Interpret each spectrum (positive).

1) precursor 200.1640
41.0423  19; 55.0570  20;
67.0557  70 <C5H7+>; 69.0713  20 <C5H9+>;
79.0549  40 <C6H7+>; 81.0702  94 <C6H9+>;
95.0852  100 <C7H11+>; 105.0673  20;
129.0580  26; 147.1160  28 <C11H15+ (loss of 2 H2O + NH3)>
Call: The ion is C11H22NO2+. (p = 0.98). It comes off at 4.0 min.

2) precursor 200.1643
55.0570  22; 67.0559  64;
69.0721  23; 79.0558  30;
81.0706  87 <C6H9+>; 85.0658  10 <C5H9O+>;
91.0553  14 <C7H7+>; 93.0704  12 <C7H9+>;
95.0862  100 <C7H11+>; 147.1175  17 <C11H15+ (loss of 2 H2O + NH3)>
Call: The ion is C11H22NO2+. (p = 0.98). It comes off at 4.0 min.

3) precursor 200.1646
55.0562  17; 67.0554  50 <C5H7+>;
69.0718  16; 79.0550  29 <C6H7+>;
81.0707  80 <C6H9+>; 91.0548  11 <C7H7+>;
93.0697  16 <C7H9+>; 95.0856  100 <C7H11+>;
119.0857  12 <C9H11+ (loss of C2H11NO2)>; 147.1157  19 <C11H15+ (loss of 2 H2O + NH3)>
Call: The ion is C11H22NO2+. (p = 0.98). It comes off at 4.1 min.

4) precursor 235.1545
41.0459  7; 45.0372  38;
55.0568  12; 57.0752  12;
73.0296  100 <C3H5O2+>; 79.0578  7;
89.0611  30 <C4H9O2+>; 101.0657  9;
101.0944  15; 105.0676  12
Call: Likely formula C11H22O5 ([M+H]+, ion C11H23O5+). Class: Carboxylic acids and derivatives. (p = 0.97). It comes off at 4.1 min.
Possible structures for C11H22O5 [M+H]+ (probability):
  2-[2-(2-butoxyethoxy)ethoxy]ethyl formate, CCCCOCCOCCOCCOC=O: 20%
  not listed: 80%

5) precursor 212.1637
67.0554  65 <C5H7+>; 77.0399  53 <C6H5+>;
79.0543  98 <C6H7+>; 81.0693  87 <C6H9+>;
91.0533  100 <C7H7+>; 93.0682  58;
107.0849  32 <C8H11+>; 117.0667  38;
133.0971  32; 135.1146  45
Call: The ion is C12H22NO2+. (p = 0.99). It comes off at 4.3 min.

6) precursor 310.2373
67.0556  41 <C5H7+>; 81.0723  40;
91.0596  69; 93.0689  40 <C7H9+>;
95.0889  52; 105.0703  37 <C8H9+>;
187.1525  53; 275.1993  97 <C18H27O2+ (loss of H2O + NH3)>;
292.2259  100 <C18H30NO2+ (loss of H2O)>; 293.2144  81
Call: The ion is C18H32NO3+. (p = 0.99). It comes off at 4.3 min.

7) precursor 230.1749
69.0713  44 <C5H9+>; 79.0557  35 <C6H7+>;
81.0706  47 <C6H9+>; 83.0866  56 <C6H11+>;
93.0707  52 <C7H9+>; 107.0863  37 <C8H11+>;
149.1311  64 <C11H17+ (loss of CH7NO3)>; 166.1588  88 <C11H20N+ (loss of CH2O2 + H2O)>;
194.1540  100 <C12H20NO+ (loss of 2 H2O)>; 212.1638  98 <C12H22NO2+ (loss of H2O)>
Call: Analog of Dodecanedioic acid (O=C(O)CCCCCCCCCCC(=O)O); mass difference -0.9840, +HN -O. Likely C12H23NO3, observed as [M+H]+. The formula is firmer than the structure. It comes off at 4.4 min.

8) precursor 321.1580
91.0546  6 <C7H7+>; 117.0550  11;
118.0636  100 <C8H8N+>; 130.0663  22 <C9H8N+>;
132.0809  27 <C9H10N+>; 158.0939  23;
160.0751  84 <C10H10NO+>; 168.0796  10 <C12H10N+>;
186.0918  7 <C12H12NO+>; 204.1090  7
Call: Likely formula C20H20N2O2 ([M+H]+, ion C20H21N2O2+). Class: Indoles and derivatives. (p = 0.90). It comes off at 4.5 min.

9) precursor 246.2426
43.0597  1; 57.0720  3;
70.0656  6; 85.1033  1;
88.0760  14; 102.0932  5;
106.0849  9; 228.2325  11 <C14H30NO+ (loss of H2O)>;
228.2435  5; 246.2430  100 <C14H32NO2+ precursor>
Call: The ion is C14H32NO2+. (p = 1.00). It comes off at 4.8 min.

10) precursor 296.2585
57.0713  43 <C4H9+>; 67.0541  45 <C5H7+>;
79.0536  45 <C6H7+>; 81.0695  64 <C6H9+>;
93.0682  53; 95.0849  69 <C7H11+>;
107.0855  39 <C8H11+>; 161.1301  37;
261.2215  100 <C18H29O+ (loss of H2O + NH3)>; 279.2307  36 <C18H31O2+ (loss of NH3)>
Call: The ion is C18H34NO2+. (p = 1.00). It comes off at 5.0 min.

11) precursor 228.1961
55.0559  39; 65.0422  24;
67.0563  58; 79.0552  46 <C6H7+>;
81.0700  67 <C6H9+>; 83.0852  28 <C6H11+>;
95.0854  100 <C7H11+>; 105.0686  19 <C8H9+>;
109.0999  34 <C8H13+>; 133.1004  22 <C10H13+ (loss of C3H13NO2)>
Call: The ion is C13H26NO2+. (p = 1.00). It comes off at 5.0 min.

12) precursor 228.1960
55.0563  29; 67.0557  67;
69.0712  16 <C5H9+>; 79.0546  22 <C6H7+>;
81.0707  59 <C6H9+>; 83.0862  20 <C6H11+>;
93.0704  16 <C7H9+>; 95.0862  100 <C7H11+>;
109.1008  40 <C8H13+>; 175.1476  21 <C13H19+ (loss of 2 H2O + NH3)>
Call: The ion is C13H26NO2+. Class: Fatty Acyls. (p = 1.00). It comes off at 5.1 min.

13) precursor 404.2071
77.0399  9 <C6H5+>; 93.0701  22 <C7H9+>;
105.0710  100 <C8H9+>; 119.0488  11 <C8H7O+>;
121.0638  50 <C8H9O+>; 121.0761  9;
147.0619  13; 147.0712  9;
281.0907  10; 387.1800  21 <C22H27O6+ (loss of NH3)>
Call: Likely formula C22H26O6 ([M+NH4]+, ion C22H30NO6+). (p = 0.93). It comes off at 5.2 min.
Possible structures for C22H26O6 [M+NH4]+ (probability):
  Cc1ccc(C2OC3COC(c4ccc(C)cc4)OC3C(C(O)CO)O2)cc1: 47%
  Cc1ccc(C2OCC(C(O)C(O)C3COC(c4ccc(C)cc4)O3)O2)cc1: 9%
  Cc1ccccc1C1OC2COC(c3ccccc3C)OC2C(C(O)CO)O1: 4%
  Cc1ccc(C2OCC(C3OC(c4ccc(C)cc4)OC3C(O)CO)O2)cc1: 3%
  not listed: 37%

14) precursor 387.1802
69.0354  4; 77.0388  6 <C6H5+>;
79.0532  4 <C6H7+>; 93.0687  11 <C7H9+>;
103.0534  4; 105.0701  100 <C8H9+>;
111.0444  2; 121.0636  14 <C8H9O+>;
129.0508  3
Call: Likely formula C22H26O6 ([M+H]+, ion C22H27O6+). (p = 0.90). It comes off at 5.2 min.
Possible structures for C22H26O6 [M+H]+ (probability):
  Cc1ccc(C2OC3COC(c4ccc(C)cc4)OC3C(C(O)CO)O2)cc1: 51%
  Cc1ccc(C2OCC(C3OC(c4ccc(C)cc4)OC3C(O)CO)O2)cc1: 5%
  Cc1ccc(C2OCC(C(O)C(O)C3COC(c4ccc(C)cc4)O3)O2)cc1: 4%
  not listed: 40%

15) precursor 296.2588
67.0542  65 <C5H7+>; 79.0542  36 <C6H7+>;
81.0698  80 <C6H9+>; 89.0616  36;
93.0708  57 <C7H9+>; 95.0856  77 <C7H11+>;
109.1008  36 <C8H13+>; 135.1188  45;
261.2177  57; 279.2316  100 <C18H31O2+ (loss of NH3)>
Call: The ion is C18H34NO2+. (p = 0.98). It comes off at 5.3 min.

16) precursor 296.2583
67.0544  93 <C5H7+>; 69.0702  47 <C5H9+>;
81.0693  100 <C6H9+>; 91.0520  42;
93.0683  94 <C7H9+>; 95.0861  87 <C7H11+>;
105.0661  40; 107.0859  45 <C8H11+>;
161.1286  42; 279.2243  55
Call: The ion is C18H34NO2+. (p = 0.98). It comes off at 5.3 min.

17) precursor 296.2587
57.0735  30; 67.0554  54 <C5H7+>;
79.0555  28 <C6H7+>; 81.0714  73;
91.0549  27 <C7H7+>; 93.0708  35 <C7H9+>;
95.0869  58 <C7H11+>; 123.1148  25;
135.1179  26 <C10H15+>; 279.2323  100 <C18H31O2+ (loss of NH3)>
Call: The ion is C18H34NO2+. (p = 0.98). It comes off at 5.3 min.

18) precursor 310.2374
67.0542  52 <C5H7+>; 79.0565  40;
81.0701  47 <C6H9+>; 83.0504  43 <C5H7O+>;
109.0654  44 <C7H9O+>; 121.0994  37;
123.0775  45; 247.2105  40;
275.2007  100 <C18H27O2+ (loss of H2O + NH3)>; 293.2116  95 <C18H29O3+ (loss of NH3)>
Call: The ion is C18H32NO3+. (p = 0.97). It comes off at 5.3 min.

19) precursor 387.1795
69.0364  5; 79.0555  2;
91.0554  3; 93.0720  11;
105.0703  100 <C8H9+>; 111.0448  5 <C6H7O2+>;
121.0665  11; 147.0720  3;
173.0304  2
Call: Likely formula C22H26O6 ([M+H]+, ion C22H27O6+). (p = 0.90). It comes off at 5.4 min.
Possible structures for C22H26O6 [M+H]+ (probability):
  Cc1ccc(C2OC3COC(c4ccc(C)cc4)OC3C(C(O)CO)O2)cc1: 51%
  Cc1ccc(C2OCC(C3OC(c4ccc(C)cc4)OC3C(O)CO)O2)cc1: 5%
  Cc1ccc(C2OCC(C(O)C(O)C3COC(c4ccc(C)cc4)O3)O2)cc1: 4%
  not listed: 40%

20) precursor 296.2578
55.0555  48 <C4H7+>; 67.0558  56;
69.0702  51 <C5H9+>; 81.0699  100 <C6H9+>;
93.0715  51; 95.0858  81 <C7H11+>;
107.0852  69 <C8H11+>; 109.1013  69 <C8H13+>;
251.1964  44; 279.2285  88
Call: The ion is C18H34NO2+. (p = 0.99). It comes off at 5.5 min.

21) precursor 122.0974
53.0399  13 <C4H5+ (loss of C4H7N)>; 65.0363  9;
66.0494  10; 77.0394  48 <C6H5+ (loss of C2H7N)>;
79.0537  42 <C6H7+ (loss of C2H5N)>; 92.0482  12 <C6H6N+ (loss of C2H6)>;
106.0636  35 <C7H8N+ (loss of CH4)>; 107.0715  24;
120.0796  14; 122.0949  100 <C8H12N+ precursor>
Call: Likely formula C8H11N ([M+H]+, ion C8H12N+). Class: Pyridines and derivatives. (p = 1.00). It comes off at 5.6 min.
Possible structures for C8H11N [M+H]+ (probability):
  2,4,6-Trimethylpyridine, Cc1cc(C)nc(C)c1: 28%
  2,3,6-trimethylpyridine, Cc1ccc(C)c(C)n1: 6%
  2,3,5-Trimethylpyridine, Cc1cnc(C)c(C)c1: 4%
  not listed: 62%

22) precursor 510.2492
105.0702  57 <C8H9+>; 107.0504  95 <C7H7O+>;
121.0668  41; 133.0678  79;
145.0629  38; 163.0755  74 <C10H11O2+>;
181.0853  35 <C10H13O3+>; 313.1497  37;
325.1403  100 <C20H21O4+>; 343.1535  29 <C20H23O5+>
Call: The ion is C29H36NO7+. Class: Benzene and substituted derivatives. (p = 0.98). It comes off at 5.6 min.

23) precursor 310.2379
93.0709  41 <C7H9+>; 123.0813  28 <C8H11O+>;
133.1013  32 <C10H13+>; 135.0800  29 <C9H11O+>;
137.0954  74 <C9H13O+>; 169.1230  26 <C10H17O2+>;
191.1445  33 <C13H19O+>; 247.2048  41 <C17H27O+ (loss of CH5NO2)>;
275.1985  100 <C18H27O2+ (loss of H2O + NH3)>; 292.2272  43 <C18H30NO2+ (loss of H2O)>
Call: The ion is C18H32NO3+. (p = 0.99). It comes off at 5.6 min.

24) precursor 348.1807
67.0559  36; 93.0696  50 <C7H9+>;
98.9838  45; 105.0704  33 <C8H9+>;
107.0493  74 <C7H7O+>; 133.0655  100 <C9H9O+>;
147.0847  32; 149.1347  37;
163.0760  42 <C10H11O2+>; 195.1440  36
Call: The ion is C19H26NO5+. (p = 0.97). It comes off at 5.6 min.

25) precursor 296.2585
57.0715  63; 67.0575  71;
79.0551  56 <C6H7+>; 81.0705  91 <C6H9+>;
93.0706  99 <C7H9+>; 95.0855  100 <C7H11+>;
107.0867  51 <C8H11+>; 109.1037  42;
135.1156  89 <C10H15+>; 149.1319  56 <C11H17+>
Call: The ion is C18H34NO2+. (p = 1.00). It comes off at 5.6 min.

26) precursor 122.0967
42.0447  7; 51.0242  10 <C4H3+ (loss of C4H9N)>;
53.0409  11; 77.0394  36 <C6H5+ (loss of C2H7N)>;
78.0364  10; 79.0546  30 <C6H7+ (loss of C2H5N)>;
106.0643  33 <C7H8N+ (loss of CH4)>; 107.0730  35;
120.0821  15; 122.0959  100 <C8H12N+ precursor>
Call: Likely formula C8H11N ([M+H]+, ion C8H12N+). (p = 0.99). It comes off at 5.6 min.
Possible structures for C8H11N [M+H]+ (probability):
  2,4,6-Trimethylpyridine, Cc1cc(C)nc(C)c1: 28%
  2,3,6-trimethylpyridine, Cc1ccc(C)c(C)n1: 6%
  2,3,5-Trimethylpyridine, Cc1cnc(C)c(C)c1: 4%
  not listed: 62%

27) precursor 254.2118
67.0559  60; 77.0419  23;
79.0537  47 <C6H7+>; 91.0560  75;
95.0858  100 <C7H11+>; 105.0700  35 <C8H9+>;
121.1018  26 <C9H13+>; 123.1170  23 <C9H15+>;
131.0859  30 <C10H11+>; 219.1755  47 <C15H23O+ (loss of H2O + NH3)>
Call: The ion is C15H28NO2+. (p = 0.99). It comes off at 5.6 min.

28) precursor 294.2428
55.0233  30; 67.0553  42 <C5H7+>;
81.0700  39 <C6H9+>; 91.0539  37 <C7H7+>;
95.0854  27 <C7H11+>; 109.0646  37 <C7H9O+>;
121.1020  30 <C9H13+>; 125.0958  100 <C8H13O+>;
175.1501  36; 277.2157  62 <C18H29O2+ (loss of NH3)>
Call: The ion is C18H32NO2+. (p = 0.97). It comes off at 5.6 min.

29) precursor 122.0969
41.0417  7; 53.0413  7;
77.0395  35 <C6H5+ (loss of C2H7N)>; 79.0548  43 <C6H7+ (loss of C2H5N)>;
80.0618  7; 92.0505  6 <C6H6N+ (loss of C2H6)>;
93.0604  7; 106.0646  32 <C7H8N+ (loss of CH4)>;
107.0716  15; 122.0966  100 <C8H12N+ precursor>
Call: Likely formula C8H11N ([M+H]+, ion C8H12N+). Class: Pyridines and derivatives. (p = 0.98). It comes off at 5.7 min.
Possible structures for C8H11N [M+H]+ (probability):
  2,4,6-Trimethylpyridine, Cc1cc(C)nc(C)c1: 28%
  2,3,6-trimethylpyridine, Cc1ccc(C)c(C)n1: 6%
  2,3,5-Trimethylpyridine, Cc1cnc(C)c(C)c1: 4%
  not listed: 62%

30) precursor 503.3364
161.0963  6 <C11H13O+>; 187.1459  10;
219.1326  4; 233.1539  8 <C15H21O2+>;
439.2880  4 <C28H39O4+ (loss of C2H8O2)>; 439.3098  6;
457.3297  38 <C29H45O4+ (loss of CH2O2)>; 467.3282  4;
485.3197  4; 503.3357  100 <C30H47O6+ precursor>
Call: The ion is C30H47O6+. (p = 0.92). It comes off at 5.7 min.

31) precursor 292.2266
67.0522  16; 85.0666  19;
93.0706  52 <C7H9+>; 95.0462  29;
95.0833  46; 115.0569  29;
117.0639  29; 131.0835  23;
165.1288  26 <C11H17O+>; 275.1993  100 <C18H27O2+ (loss of NH3)>
Call: The ion is C18H30NO2+. (p = 0.97). It comes off at 5.7 min.

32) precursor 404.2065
69.0346  9 <C4H5O+>; 93.0712  21 <C7H9+>;
105.0707  100 <C8H9+>; 111.0432  7 <C6H7O2+>;
119.0509  15; 120.0524  6;
121.0651  63 <C8H9O+>; 129.0548  7 <C6H9O3+>;
267.1248  7; 387.1788  14 <C22H27O6+ (loss of NH3)>
Call: The ion is C22H30NO6+. (p = 1.00). It comes off at 5.7 min.

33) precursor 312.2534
67.0546  11 <C5H7+>; 81.0705  20 <C6H9+>;
91.0544  11 <C7H7+>; 93.0697  12 <C7H9+>;
109.1009  11 <C8H13+>; 133.1000  11 <C10H13+>;
161.1332  13 <C12H17+>; 165.1266  39 <C11H17O+>;
277.2164  100 <C18H29O2+ (loss of H2O + NH3)>; 295.2285  63 <C18H31O3+ (loss of NH3)>
Call: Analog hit: 5-(1,2,4a,5-tetramethyl-7-oxo-3,4,8,8a-tetrahydro-2H-naphthalen-1-yl)-3-methylpentanoic acid | CC1=CC(=O)CC2C1(C)CCC(C)C2(C)CCC(C)CC(=O)O | [M+NH4]+ | delta -26.0157 | -C2H2. Likely C18H30O3, observed as [M+NH4]+. Treat the relationship as a lead only. It comes off at 5.7 min.

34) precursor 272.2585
57.0713  4; 70.0681  3;
86.0602  15 <C4H8NO+>; 100.0758  21 <C5H10NO+>;
118.0852  4; 254.2453  100 <C16H32NO+ (loss of H2O)>;
272.2573  26 <C16H34NO2+ precursor>
Call: The ion is C16H34NO2+. Possibly formed in the source. (p = 0.94). It comes off at 5.8 min.

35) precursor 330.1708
91.0539  32 <C7H7+>; 105.0688  87;
107.0496  69 <C7H7O+>; 121.0642  33 <C8H9O+>;
128.0626  20; 133.0640  100 <C9H9O+>;
159.0779  33; 163.0757  61 <C10H11O2+>;
177.0924  21; 189.0950  21
Call: [M+NH4]+ of C19H20O4. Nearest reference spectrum 2,2`-{Methylenebis[(4,1-phenylene)oxymethylene]}bis(oxirane), c1cc(OCC2CO2)ccc1Cc1ccc(OCC2CO2)cc1; the fit is partial, so an isomer is as likely. It comes off at 5.8 min.

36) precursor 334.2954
86.0610  2 <C4H8NO+>; 88.0760  17 <C4H10NO+>;
104.0711  2 <C4H10NO2+>; 132.1018  7 <C6H14NO2+>;
166.1057  3 <C6H16NO4+>; 242.2478  42 <C15H32NO+ (loss of C3H8O3)>;
254.2491  2 <C16H32NO+ (loss of C2H8O3)>; 286.2729  18 <C17H36NO2+ (loss of CH4O2)>;
316.2805  4; 334.2947  100 <C18H40NO4+ precursor>
Call: Likely formula C18H39NO4 ([M+H]+, ion C18H40NO4+). (p = 0.93). It comes off at 5.8 min.
Possible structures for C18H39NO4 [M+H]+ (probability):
  CCCCCCCCCCCC[N+]([O-])(CCO)CCOCCO (in silico): 12%
  3-[2,3-dihydroxypropyl(dodecyl)amino]propane-1,2-diol, CCCCCCCCCCCCN(CC(O)CO)CC(O)CO: 11%
  not listed: 77%

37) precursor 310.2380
55.0206  23; 57.0721  19;
81.0700  20 <C6H9+>; 85.0657  22 <C5H9O+>;
95.0848  26 <C7H11+>; 137.0965  25 <C9H13O+>;
153.0892  25; 247.2075  47 <C17H27O+ (loss of CH5NO2)>;
275.2022  70 <C18H27O2+ (loss of H2O + NH3)>; 293.2119  100 <C18H29O3+ (loss of NH3)>
Call: The ion is C18H32NO3+. (p = 0.99). It comes off at 5.9 min.

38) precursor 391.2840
105.0692  22 <C8H9+>; 107.0494  100 <C7H7O+>;
108.0531  43; 133.0642  21 <C9H9O+>;
134.0683  49; 145.0629  31;
149.0230  54 <C8H5O3+>; 163.0756  72 <C10H11O2+>;
164.0784  58; 181.0861  40 <C10H13O3+>
Call: The ion is C24H39O4+. (p = 0.93). It comes off at 5.9 min.

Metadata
Source given for the study: unidentified soil organisms
Acquired on: TripleTOF 5600
Material: soil
Method: positive mode, TripleTOF 5600
Dataset: Nitrogen deposition soil samples
Tags: untargeted soil metabolomics
